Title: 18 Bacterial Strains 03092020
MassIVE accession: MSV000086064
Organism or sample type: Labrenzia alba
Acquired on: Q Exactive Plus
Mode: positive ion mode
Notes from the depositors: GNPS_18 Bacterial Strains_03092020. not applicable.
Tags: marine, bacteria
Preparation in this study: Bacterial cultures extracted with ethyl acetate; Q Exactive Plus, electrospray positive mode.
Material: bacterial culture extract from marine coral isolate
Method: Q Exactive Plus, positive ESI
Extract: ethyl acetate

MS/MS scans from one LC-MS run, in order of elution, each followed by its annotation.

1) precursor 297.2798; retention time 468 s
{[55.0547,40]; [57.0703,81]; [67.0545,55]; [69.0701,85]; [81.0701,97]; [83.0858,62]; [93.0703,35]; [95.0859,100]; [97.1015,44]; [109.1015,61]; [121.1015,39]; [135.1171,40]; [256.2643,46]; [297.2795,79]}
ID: Composition C19H37O2+; not identified further. Estimated probability 1.00.
Peak formulas, by exact mass: m/z 55.0547 C4H7+ | m/z 57.0703 C4H9+ | m/z 67.0545 C5H7+ | m/z 69.0701 C5H9+ | m/z 81.0701 C6H9+ | m/z 83.0858 C6H11+ | m/z 93.0703 C7H9+ | m/z 95.0859 C7H11+ | m/z 97.1015 C7H13+ | m/z 109.1015 C8H13+ | m/z 135.1171 C10H15+ | m/z 297.2795 precursor

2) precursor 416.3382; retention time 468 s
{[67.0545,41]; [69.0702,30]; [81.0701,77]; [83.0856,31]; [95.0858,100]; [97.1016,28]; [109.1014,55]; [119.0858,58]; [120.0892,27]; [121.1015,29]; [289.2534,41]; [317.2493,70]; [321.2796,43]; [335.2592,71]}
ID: Ion C23H46NO5+, likely [M+NH4]+ of C23H42O5; structure open. Estimated probability 0.97.
Peak formulas, by exact mass: m/z 67.0545 C5H7+ | m/z 69.0702 C5H9+ | m/z 81.0701 C6H9+ | m/z 83.0856 C6H11+ | m/z 95.0858 C7H11+ | m/z 97.1016 C7H13+ | m/z 109.1014 C8H13+ | m/z 119.0858 C9H11+ | m/z 289.2534 C20H33O+ | m/z 321.2796 C21H37O2+ (C2H9NO3 lost) | m/z 335.2592 C21H35O3+ (C2H11NO2 lost)

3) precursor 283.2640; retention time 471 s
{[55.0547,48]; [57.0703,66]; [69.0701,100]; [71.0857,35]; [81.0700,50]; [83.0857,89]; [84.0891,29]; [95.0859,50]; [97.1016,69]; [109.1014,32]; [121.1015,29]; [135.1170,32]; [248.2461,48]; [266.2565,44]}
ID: Composition C18H35O2+; not identified further. May be an in-source fragment. Estimated probability 1.00.
Peak formulas, by exact mass: m/z 55.0547 C4H7+ | m/z 57.0703 C4H9+ | m/z 69.0701 C5H9+ | m/z 71.0857 C5H11+ | m/z 81.0700 C6H9+ | m/z 83.0857 C6H11+ | m/z 95.0859 C7H11+ | m/z 97.1016 C7H13+ | m/z 109.1014 C8H13+ | m/z 135.1170 C10H15+

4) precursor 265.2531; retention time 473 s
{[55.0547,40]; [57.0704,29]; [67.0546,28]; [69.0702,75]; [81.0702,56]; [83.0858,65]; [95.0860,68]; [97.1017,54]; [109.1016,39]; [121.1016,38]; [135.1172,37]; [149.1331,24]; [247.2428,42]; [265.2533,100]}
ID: Composition C18H33O+; not identified further. Likely class: Fatty Acyls. Estimated probability 1.00.
Peak formulas, by exact mass: m/z 55.0547 C4H7+ | m/z 57.0704 C4H9+ | m/z 67.0546 C5H7+ | m/z 69.0702 C5H9+ | m/z 81.0702 C6H9+ | m/z 83.0858 C6H11+ | m/z 95.0860 C7H11+ | m/z 97.1017 C7H13+ | m/z 109.1016 C8H13+ | m/z 135.1172 C10H15+ | m/z 149.1331 C11H17+ | m/z 247.2428 C18H31+ (H2O lost) | m/z 265.2533 precursor

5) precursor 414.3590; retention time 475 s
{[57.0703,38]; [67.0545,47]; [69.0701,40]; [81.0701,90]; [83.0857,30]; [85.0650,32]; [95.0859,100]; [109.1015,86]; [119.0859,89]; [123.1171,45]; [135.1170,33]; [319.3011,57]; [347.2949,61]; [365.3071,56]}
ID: Ion C24H48NO4+, likely [M+NH4]+ of C24H44O4; structure open. Estimated probability 0.98.
Peak formulas, by exact mass: m/z 57.0703 C4H9+ | m/z 67.0545 C5H7+ | m/z 69.0701 C5H9+ | m/z 81.0701 C6H9+ | m/z 83.0857 C6H11+ | m/z 85.0650 C5H9O+ | m/z 95.0859 C7H11+ | m/z 109.1015 C8H13+ | m/z 119.0859 C9H11+ | m/z 123.1171 C9H15+ | m/z 135.1170 C10H15+ | m/z 319.3011 C22H39O+ (C2H9NO3 lost) | m/z 347.2949 C23H39O2+ (CH9NO2 lost)

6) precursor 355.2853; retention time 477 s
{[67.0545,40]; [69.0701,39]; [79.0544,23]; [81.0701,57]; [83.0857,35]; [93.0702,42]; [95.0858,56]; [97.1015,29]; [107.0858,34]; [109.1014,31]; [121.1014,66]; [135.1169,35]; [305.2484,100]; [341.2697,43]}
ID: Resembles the [M+H]+ spectrum of FA 20:3;O2 (m/z 339.2530); the precursor differs by +CH4. Likely C21H38O4, observed as [M+H]+. The formula is firmer than the structure.
Peak formulas, by exact mass: m/z 67.0545 C5H7+ | m/z 69.0701 C5H9+ | m/z 79.0544 C6H7+ | m/z 81.0701 C6H9+ | m/z 83.0857 C6H11+ | m/z 93.0702 C7H9+ | m/z 95.0858 C7H11+ | m/z 97.1015 C7H13+ | m/z 107.0858 C8H11+ | m/z 109.1014 C8H13+ | m/z 135.1169 C10H15+

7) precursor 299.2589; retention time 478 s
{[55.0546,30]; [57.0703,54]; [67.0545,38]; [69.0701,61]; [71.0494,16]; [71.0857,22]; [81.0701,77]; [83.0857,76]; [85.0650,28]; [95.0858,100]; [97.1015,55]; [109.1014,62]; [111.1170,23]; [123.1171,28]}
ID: Composition C18H35O3+; not identified further. Estimated probability 1.00.
Peak formulas, by exact mass: m/z 55.0546 C4H7+ | m/z 57.0703 C4H9+ | m/z 67.0545 C5H7+ | m/z 69.0701 C5H9+ | m/z 71.0494 C4H7O+ | m/z 71.0857 C5H11+ | m/z 81.0701 C6H9+ | m/z 83.0857 C6H11+ | m/z 85.0650 C5H9O+ | m/z 95.0858 C7H11+ | m/z 97.1015 C7H13+ | m/z 109.1014 C8H13+ | m/z 111.1170 C8H15+ | m/z 123.1171 C9H15+

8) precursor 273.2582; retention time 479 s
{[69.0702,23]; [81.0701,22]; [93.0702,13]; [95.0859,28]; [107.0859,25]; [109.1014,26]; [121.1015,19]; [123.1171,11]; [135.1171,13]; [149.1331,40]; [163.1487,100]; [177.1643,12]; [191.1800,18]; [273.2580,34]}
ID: Composition C20H33+; not identified further. Estimated probability 1.00.
Peak formulas, by exact mass: m/z 69.0702 C5H9+ | m/z 81.0701 C6H9+ | m/z 93.0702 C7H9+ | m/z 95.0859 C7H11+ | m/z 107.0859 C8H11+ | m/z 109.1014 C8H13+ | m/z 123.1171 C9H15+ | m/z 135.1171 C10H15+ | m/z 149.1331 C11H17+ | m/z 163.1487 C12H19+ | m/z 177.1643 C13H21+ (C7H12 lost) | m/z 191.1800 C14H23+ (C6H10 lost) | m/z 273.2580 precursor

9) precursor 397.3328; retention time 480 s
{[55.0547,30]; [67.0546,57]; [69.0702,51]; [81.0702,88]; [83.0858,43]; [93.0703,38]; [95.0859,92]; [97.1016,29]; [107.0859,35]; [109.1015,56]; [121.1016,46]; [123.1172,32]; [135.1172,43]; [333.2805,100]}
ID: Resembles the [M+H]+ spectrum of FA 22:1 (m/z 339.3258); the precursor differs by +C2H2O2. Likely C24H44O4, observed as [M+H]+. The formula is firmer than the structure.
Peak formulas, by exact mass: m/z 55.0547 C4H7+ | m/z 67.0546 C5H7+ | m/z 69.0702 C5H9+ | m/z 81.0702 C6H9+ | m/z 83.0858 C6H11+ | m/z 93.0703 C7H9+ | m/z 95.0859 C7H11+ | m/z 97.1016 C7H13+ | m/z 107.0859 C8H11+ | m/z 109.1015 C8H13+ | m/z 123.1172 C9H15+ | m/z 135.1172 C10H15+

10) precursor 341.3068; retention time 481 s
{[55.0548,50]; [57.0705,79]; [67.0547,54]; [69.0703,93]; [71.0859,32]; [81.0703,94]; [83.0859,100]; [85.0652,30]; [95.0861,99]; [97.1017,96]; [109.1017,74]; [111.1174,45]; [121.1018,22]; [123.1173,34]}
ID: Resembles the [M+H]+ spectrum of FA 22:1 (m/z 339.3258); the precursor differs by +O -CH2. So [M+H]+ of C21H40O3.
Peak formulas, by exact mass: m/z 55.0548 C4H7+ | m/z 57.0705 C4H9+ | m/z 67.0547 C5H7+ | m/z 69.0703 C5H9+ | m/z 71.0859 C5H11+ | m/z 81.0703 C6H9+ | m/z 83.0859 C6H11+ | m/z 85.0652 C5H9O+ | m/z 95.0861 C7H11+ | m/z 97.1017 C7H13+ | m/z 109.1017 C8H13+ | m/z 111.1174 C8H15+ | m/z 123.1173 C9H15+

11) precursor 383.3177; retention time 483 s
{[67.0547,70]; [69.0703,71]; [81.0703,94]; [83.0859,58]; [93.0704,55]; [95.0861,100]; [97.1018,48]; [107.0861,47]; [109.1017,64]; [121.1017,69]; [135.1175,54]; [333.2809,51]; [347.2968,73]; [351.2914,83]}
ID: Composition C23H43O4+; not identified further. Estimated probability 0.98.
Peak formulas, by exact mass: m/z 67.0547 C5H7+ | m/z 69.0703 C5H9+ | m/z 81.0703 C6H9+ | m/z 83.0859 C6H11+ | m/z 93.0704 C7H9+ | m/z 95.0861 C7H11+ | m/z 97.1018 C7H13+ | m/z 107.0861 C8H11+ | m/z 109.1017 C8H13+ | m/z 135.1175 C10H15+
Structure candidates for C23H42O4 [M+H]+, most likely first: 0.10 [(E,2S)-2-hydroxy-4-oxohenicos-12-enyl] acetate, CCCCCCCCC=CCCCCCCCC(=O)CC(O)COC(C)=O | 0.90 not listed

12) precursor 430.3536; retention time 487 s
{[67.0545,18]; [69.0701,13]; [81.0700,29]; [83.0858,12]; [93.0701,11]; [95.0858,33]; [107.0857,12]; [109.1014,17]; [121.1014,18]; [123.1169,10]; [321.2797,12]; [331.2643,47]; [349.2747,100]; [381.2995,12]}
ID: Composition C24H48NO5+; not identified further. Estimated probability 1.00.
Peak formulas, by exact mass: m/z 67.0545 C5H7+ | m/z 69.0701 C5H9+ | m/z 81.0700 C6H9+ | m/z 83.0858 C6H11+ | m/z 93.0701 C7H9+ | m/z 95.0858 C7H11+ | m/z 107.0857 C8H11+ | m/z 109.1014 C8H13+ | m/z 123.1169 C9H15+ | m/z 321.2797 C21H37O2+ | m/z 331.2643 C22H35O2+ (C2H13NO3 lost) | m/z 349.2747 C22H37O3+ (C2H11NO2 lost) | m/z 381.2995 C23H41O4+ (CH7NO lost)

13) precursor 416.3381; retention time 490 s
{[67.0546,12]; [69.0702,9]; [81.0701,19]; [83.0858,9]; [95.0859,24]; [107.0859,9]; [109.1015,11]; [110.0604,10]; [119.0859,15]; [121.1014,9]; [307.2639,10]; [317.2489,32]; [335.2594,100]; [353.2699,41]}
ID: Ion C23H46NO5+, likely [M+NH4]+ of C23H42O5; structure open. Estimated probability 0.96.
Peak formulas, by exact mass: m/z 67.0546 C5H7+ | m/z 69.0702 C5H9+ | m/z 81.0701 C6H9+ | m/z 83.0858 C6H11+ | m/z 95.0859 C7H11+ | m/z 107.0859 C8H11+ | m/z 109.1015 C8H13+ | m/z 119.0859 C9H11+ | m/z 307.2639 C20H35O2+ | m/z 317.2489 C21H33O2+ (C2H13NO3 lost) | m/z 335.2594 C21H35O3+ (C2H11NO2 lost) | m/z 353.2699 C21H37O4+ (C2H9NO lost)

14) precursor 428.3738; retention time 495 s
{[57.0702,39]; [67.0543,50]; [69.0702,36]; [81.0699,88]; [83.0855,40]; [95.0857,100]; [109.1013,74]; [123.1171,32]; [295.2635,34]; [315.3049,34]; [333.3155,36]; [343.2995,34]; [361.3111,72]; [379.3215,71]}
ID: Composition C25H50NO4+; not identified further. Estimated probability 1.00.
Peak formulas, by exact mass: m/z 57.0702 C4H9+ | m/z 67.0543 C5H7+ | m/z 69.0702 C5H9+ | m/z 81.0699 C6H9+ | m/z 83.0855 C6H11+ | m/z 95.0857 C7H11+ | m/z 109.1013 C8H13+ | m/z 123.1171 C9H15+ | m/z 295.2635 C19H35O2+ | m/z 315.3049 C23H39+ | m/z 333.3155 C23H41O+ (C2H9NO3 lost) | m/z 343.2995 C24H39O+ (CH11NO3 lost) | m/z 361.3111 C24H41O2+ (CH9NO2 lost) | m/z 379.3215 C24H43O3+ (CH7NO lost)

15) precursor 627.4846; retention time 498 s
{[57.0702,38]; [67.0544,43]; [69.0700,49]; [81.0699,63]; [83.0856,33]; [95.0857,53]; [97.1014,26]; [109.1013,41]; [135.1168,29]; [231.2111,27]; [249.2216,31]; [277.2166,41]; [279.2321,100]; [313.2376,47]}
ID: Composition C36H67O8+; not identified further. Likely class: Fatty Acyls. Estimated probability 0.96.
Peak formulas, by exact mass: m/z 57.0702 C4H9+ | m/z 67.0544 C5H7+ | m/z 69.0700 C5H9+ | m/z 81.0699 C6H9+ | m/z 83.0856 C6H11+ | m/z 95.0857 C7H11+ | m/z 97.1014 C7H13+ | m/z 109.1013 C8H13+ | m/z 135.1168 C10H15+ | m/z 231.2111 C17H27+ | m/z 249.2216 C17H29O+ | m/z 277.2166 C18H29O2+ | m/z 279.2321 C18H31O2+ | m/z 313.2376 C18H33O4+

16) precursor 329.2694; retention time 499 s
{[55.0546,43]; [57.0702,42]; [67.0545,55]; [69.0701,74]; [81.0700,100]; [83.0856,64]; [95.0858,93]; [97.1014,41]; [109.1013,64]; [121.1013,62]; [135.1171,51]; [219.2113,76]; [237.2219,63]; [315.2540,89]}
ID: Ion C19H37O4+, likely [M+H]+ of C19H36O4; structure open. Estimated probability 0.99.
Peak formulas, by exact mass: m/z 55.0546 C4H7+ | m/z 57.0702 C4H9+ | m/z 67.0545 C5H7+ | m/z 69.0701 C5H9+ | m/z 81.0700 C6H9+ | m/z 83.0856 C6H11+ | m/z 95.0858 C7H11+ | m/z 97.1014 C7H13+ | m/z 109.1013 C8H13+ | m/z 135.1171 C10H15+ | m/z 219.2113 C16H27+ | m/z 237.2219 C16H29O+ (C3H8O3 lost) | m/z 315.2540 C18H35O4+ (CH2 lost)

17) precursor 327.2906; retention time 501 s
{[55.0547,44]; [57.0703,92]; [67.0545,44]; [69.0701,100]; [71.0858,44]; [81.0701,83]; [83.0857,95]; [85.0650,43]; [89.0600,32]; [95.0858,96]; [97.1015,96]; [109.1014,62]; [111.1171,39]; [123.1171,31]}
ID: Composition C20H39O3+; not identified further. Estimated probability 0.99.
Peak formulas, by exact mass: m/z 55.0547 C4H7+ | m/z 57.0703 C4H9+ | m/z 67.0545 C5H7+ | m/z 69.0701 C5H9+ | m/z 71.0858 C5H11+ | m/z 81.0701 C6H9+ | m/z 83.0857 C6H11+ | m/z 85.0650 C5H9O+ | m/z 95.0858 C7H11+ | m/z 97.1015 C7H13+ | m/z 109.1014 C8H13+ | m/z 111.1171 C8H15+ | m/z 123.1171 C9H15+

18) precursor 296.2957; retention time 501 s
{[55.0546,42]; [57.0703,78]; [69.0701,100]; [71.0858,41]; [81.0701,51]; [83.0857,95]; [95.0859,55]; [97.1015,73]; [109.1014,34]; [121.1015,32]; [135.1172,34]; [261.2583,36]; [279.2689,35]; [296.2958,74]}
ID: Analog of FA 22:1 amide; mass difference -42.0470, -C3H6. So [M+H]+ of C19H37NO. Reads as C3H6 fewer (shorter chain).
Peak formulas, by exact mass: m/z 55.0546 C4H7+ | m/z 57.0703 C4H9+ | m/z 69.0701 C5H9+ | m/z 71.0858 C5H11+ | m/z 81.0701 C6H9+ | m/z 83.0857 C6H11+ | m/z 95.0859 C7H11+ | m/z 97.1015 C7H13+ | m/z 109.1014 C8H13+ | m/z 135.1172 C10H15+ | m/z 261.2583 C19H33+ (H2O + NH3 lost) | m/z 279.2689 C19H35O+ (NH3 lost) | m/z 296.2958 precursor

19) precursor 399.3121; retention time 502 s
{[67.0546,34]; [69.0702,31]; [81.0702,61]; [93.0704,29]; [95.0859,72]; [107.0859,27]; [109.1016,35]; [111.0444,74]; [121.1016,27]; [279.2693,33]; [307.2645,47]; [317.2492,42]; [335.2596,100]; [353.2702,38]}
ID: Ion C23H43O5+, likely [M+H]+ of C23H42O5; structure open. Estimated probability 0.91.
Peak formulas, by exact mass: m/z 67.0546 C5H7+ | m/z 69.0702 C5H9+ | m/z 81.0702 C6H9+ | m/z 93.0704 C7H9+ | m/z 95.0859 C7H11+ | m/z 107.0859 C8H11+ | m/z 109.1016 C8H13+ | m/z 111.0444 C6H7O2+ | m/z 279.2693 C19H35O+ | m/z 307.2645 C20H35O2+ (C3H8O3 lost) | m/z 317.2492 C21H33O2+ (C2H10O3 lost) | m/z 335.2596 C21H35O3+ (C2H8O2 lost) | m/z 353.2702 C21H37O4+ (C2H6O lost)
Structure candidates for C23H42O5 [M+H]+, most likely first: 0.43 CCCCCCCCCCCCCCCC1(OC)C=CC(CC(=O)OC)OO1 | 0.57 not listed

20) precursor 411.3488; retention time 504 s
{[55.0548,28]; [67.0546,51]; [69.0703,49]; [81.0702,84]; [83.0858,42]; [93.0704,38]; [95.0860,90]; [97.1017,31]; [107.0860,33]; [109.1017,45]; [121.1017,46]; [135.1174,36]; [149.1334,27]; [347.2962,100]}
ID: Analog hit: MG 18:1 | [M+H]+ | delta +54.0470 | +C4H6. Likely C25H46O4, observed as [M+H]+. The scaffold is a hypothesis.
Peak formulas, by exact mass: m/z 55.0548 C4H7+ | m/z 67.0546 C5H7+ | m/z 69.0703 C5H9+ | m/z 81.0702 C6H9+ | m/z 83.0858 C6H11+ | m/z 93.0704 C7H9+ | m/z 95.0860 C7H11+ | m/z 97.1017 C7H13+ | m/z 107.0860 C8H11+ | m/z 109.1017 C8H13+ | m/z 135.1174 C10H15+ | m/z 149.1334 C11H17+

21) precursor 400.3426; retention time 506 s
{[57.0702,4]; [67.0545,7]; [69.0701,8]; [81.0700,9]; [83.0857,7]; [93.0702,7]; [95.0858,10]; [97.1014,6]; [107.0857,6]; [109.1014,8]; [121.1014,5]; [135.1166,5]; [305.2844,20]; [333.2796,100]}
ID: Composition C23H46NO4+; not identified further. Estimated probability 1.00.
Peak formulas, by exact mass: m/z 57.0702 C4H9+ | m/z 67.0545 C5H7+ | m/z 69.0701 C5H9+ | m/z 81.0700 C6H9+ | m/z 83.0857 C6H11+ | m/z 93.0702 C7H9+ | m/z 95.0858 C7H11+ | m/z 97.1014 C7H13+ | m/z 107.0857 C8H11+ | m/z 109.1014 C8H13+ | m/z 135.1166 C10H15+ | m/z 305.2844 C21H37O+ (C2H9NO3 lost) | m/z 333.2796 C22H37O2+ (CH9NO2 lost)

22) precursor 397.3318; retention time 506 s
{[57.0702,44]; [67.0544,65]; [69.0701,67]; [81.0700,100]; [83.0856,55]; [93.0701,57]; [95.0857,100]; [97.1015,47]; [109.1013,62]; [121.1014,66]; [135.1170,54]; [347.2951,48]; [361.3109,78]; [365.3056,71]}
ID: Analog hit: FA 22:1 | [M+H]+ | delta +58.0055 | +C2H2O2. Likely C24H44O4, observed as [M+H]+. The scaffold is a hypothesis.
Peak formulas, by exact mass: m/z 57.0702 C4H9+ | m/z 67.0544 C5H7+ | m/z 69.0701 C5H9+ | m/z 81.0700 C6H9+ | m/z 83.0856 C6H11+ | m/z 93.0701 C7H9+ | m/z 95.0857 C7H11+ | m/z 97.1015 C7H13+ | m/z 109.1013 C8H13+ | m/z 135.1170 C10H15+ | m/z 361.3109 C24H41O2+ (2 H2O lost)

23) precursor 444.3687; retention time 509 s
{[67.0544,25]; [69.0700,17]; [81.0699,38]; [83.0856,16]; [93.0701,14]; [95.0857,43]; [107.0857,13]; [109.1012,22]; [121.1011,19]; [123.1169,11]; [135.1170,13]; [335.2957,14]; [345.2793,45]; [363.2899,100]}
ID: Composition C25H50NO5+; not identified further. Likely class: Fatty Acyls. Estimated probability 1.00.
Peak formulas, by exact mass: m/z 67.0544 C5H7+ | m/z 69.0700 C5H9+ | m/z 81.0699 C6H9+ | m/z 83.0856 C6H11+ | m/z 93.0701 C7H9+ | m/z 95.0857 C7H11+ | m/z 107.0857 C8H11+ | m/z 109.1012 C8H13+ | m/z 123.1169 C9H15+ | m/z 135.1170 C10H15+ | m/z 335.2957 C22H39O2+ | m/z 345.2793 C23H37O2+ (C2H13NO3 lost) | m/z 363.2899 C23H39O3+ (C2H11NO2 lost)

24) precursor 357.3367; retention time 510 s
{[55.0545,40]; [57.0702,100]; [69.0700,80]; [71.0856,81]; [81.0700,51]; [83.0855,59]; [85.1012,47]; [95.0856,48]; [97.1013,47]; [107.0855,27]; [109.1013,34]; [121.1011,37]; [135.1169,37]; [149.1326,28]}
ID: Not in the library, but it fragments like FA 22:1 offset by +18.0106 = +H2O. Ion formula C22H45O3+. Likely change: water added: a hydrated form, or a less dehydrated ion of the same compound. Treat the relationship as a lead only.
Peak formulas, by exact mass: m/z 55.0545 C4H7+ | m/z 57.0702 C4H9+ | m/z 69.0700 C5H9+ | m/z 71.0856 C5H11+ | m/z 81.0700 C6H9+ | m/z 83.0855 C6H11+ | m/z 85.1012 C6H13+ | m/z 95.0856 C7H11+ | m/z 97.1013 C7H13+ | m/z 107.0855 C8H11+ | m/z 109.1013 C8H13+ | m/z 135.1169 C10H15+ | m/z 149.1326 C11H17+

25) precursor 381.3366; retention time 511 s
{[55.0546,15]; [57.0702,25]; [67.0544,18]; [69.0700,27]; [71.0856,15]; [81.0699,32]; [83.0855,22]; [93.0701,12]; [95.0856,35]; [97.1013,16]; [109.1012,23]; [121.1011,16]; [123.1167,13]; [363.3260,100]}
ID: Level 3: related to FA 22:1, with +C2H2O (+42.0106 Da). Formula C24H44O3, [M+H]+. Treat the relationship as a lead only.
Peak formulas, by exact mass: m/z 55.0546 C4H7+ | m/z 57.0702 C4H9+ | m/z 67.0544 C5H7+ | m/z 69.0700 C5H9+ | m/z 71.0856 C5H11+ | m/z 81.0699 C6H9+ | m/z 83.0855 C6H11+ | m/z 93.0701 C7H9+ | m/z 95.0856 C7H11+ | m/z 97.1013 C7H13+ | m/z 109.1012 C8H13+ | m/z 123.1167 C9H15+ | m/z 363.3260 C24H43O2+ (H2O lost)

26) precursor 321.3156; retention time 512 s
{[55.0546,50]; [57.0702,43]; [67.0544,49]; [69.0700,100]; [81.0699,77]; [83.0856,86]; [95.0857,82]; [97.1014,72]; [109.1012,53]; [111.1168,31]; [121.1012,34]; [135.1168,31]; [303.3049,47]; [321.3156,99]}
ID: Composition C22H41O+; not identified further. Likely class: Fatty Acyls. Estimated probability 1.00.
Peak formulas, by exact mass: m/z 55.0546 C4H7+ | m/z 57.0702 C4H9+ | m/z 67.0544 C5H7+ | m/z 69.0700 C5H9+ | m/z 81.0699 C6H9+ | m/z 83.0856 C6H11+ | m/z 95.0857 C7H11+ | m/z 97.1014 C7H13+ | m/z 109.1012 C8H13+ | m/z 111.1168 C8H15+ | m/z 135.1168 C10H15+ | m/z 303.3049 C22H39+ (H2O lost) | m/z 321.3156 precursor

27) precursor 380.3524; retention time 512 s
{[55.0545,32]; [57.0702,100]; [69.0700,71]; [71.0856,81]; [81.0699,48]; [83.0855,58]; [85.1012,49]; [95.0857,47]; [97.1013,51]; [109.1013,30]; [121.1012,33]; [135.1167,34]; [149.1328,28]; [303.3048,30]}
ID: Best ion formula, uncertain: C24H46NO2+. Another ion of the same compound would help confirm this. Estimated probability 0.90.
Peak formulas, by exact mass: m/z 55.0545 C4H7+ | m/z 57.0702 C4H9+ | m/z 69.0700 C5H9+ | m/z 71.0856 C5H11+ | m/z 81.0699 C6H9+ | m/z 83.0855 C6H11+ | m/z 85.1012 C6H13+ | m/z 95.0857 C7H11+ | m/z 97.1013 C7H13+ | m/z 109.1013 C8H13+ | m/z 135.1167 C10H15+ | m/z 149.1328 C11H17+ | m/z 303.3048 C22H39+ (C2H7NO2 lost)

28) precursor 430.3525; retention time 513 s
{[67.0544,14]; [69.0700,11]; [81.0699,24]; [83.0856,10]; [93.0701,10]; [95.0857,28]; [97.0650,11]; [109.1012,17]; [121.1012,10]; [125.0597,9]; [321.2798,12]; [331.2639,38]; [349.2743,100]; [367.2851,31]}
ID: Ion C24H48NO5+, likely [M+NH4]+ of C24H44O5; structure open. Estimated probability 0.97.
Peak formulas, by exact mass: m/z 67.0544 C5H7+ | m/z 69.0700 C5H9+ | m/z 81.0699 C6H9+ | m/z 83.0856 C6H11+ | m/z 93.0701 C7H9+ | m/z 95.0857 C7H11+ | m/z 97.0650 C6H9O+ | m/z 109.1012 C8H13+ | m/z 125.0597 C7H9O2+ | m/z 321.2798 C21H37O2+ | m/z 331.2639 C22H35O2+ (C2H13NO3 lost) | m/z 349.2743 C22H37O3+ (C2H11NO2 lost) | m/z 367.2851 C22H39O4+ (C2H9NO lost)
Structure candidates for C24H44O5 [M+NH4]+, most likely first: 0.17 CCCCCCCCCCCCCCCCC1(OC)C=CC(CC(=O)OC)OO1 | 0.83 not listed

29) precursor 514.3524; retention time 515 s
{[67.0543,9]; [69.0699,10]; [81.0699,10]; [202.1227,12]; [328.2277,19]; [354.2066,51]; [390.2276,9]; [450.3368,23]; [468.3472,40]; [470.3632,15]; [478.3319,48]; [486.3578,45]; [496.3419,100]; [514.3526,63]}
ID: Best ion formula, uncertain: C31H48NO5+. Estimated probability 0.87.
Peak formulas, by exact mass: m/z 67.0543 C5H7+ | m/z 69.0699 C5H9+ | m/z 81.0699 C6H9+ | m/z 202.1227 C13H16NO+ | m/z 328.2277 C21H30NO2+ | m/z 354.2066 C22H28NO3+ | m/z 390.2276 C22H32NO5+ | m/z 450.3368 C30H44NO2+ (CH2O2 + H2O lost) | m/z 468.3472 C30H46NO3+ (CH2O2 lost) | m/z 470.3632 C30H48NO3+ (CO2 lost) | m/z 478.3319 C31H44NO3+ (2 H2O lost) | m/z 486.3578 C30H48NO4+ (CO lost) | m/z 496.3419 C31H46NO4+ (H2O lost) | m/z 514.3526 precursor

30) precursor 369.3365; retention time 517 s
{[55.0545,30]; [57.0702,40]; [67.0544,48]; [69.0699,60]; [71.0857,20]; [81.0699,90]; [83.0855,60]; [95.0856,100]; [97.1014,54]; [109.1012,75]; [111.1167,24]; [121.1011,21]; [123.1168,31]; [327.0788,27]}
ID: Composition C23H45O3+; not identified further. Estimated probability 1.00.
Peak formulas, by exact mass: m/z 55.0545 C4H7+ | m/z 57.0702 C4H9+ | m/z 67.0544 C5H7+ | m/z 69.0699 C5H9+ | m/z 71.0857 C5H11+ | m/z 81.0699 C6H9+ | m/z 83.0855 C6H11+ | m/z 95.0856 C7H11+ | m/z 97.1014 C7H13+ | m/z 109.1012 C8H13+ | m/z 111.1167 C8H15+ | m/z 123.1168 C9H15+
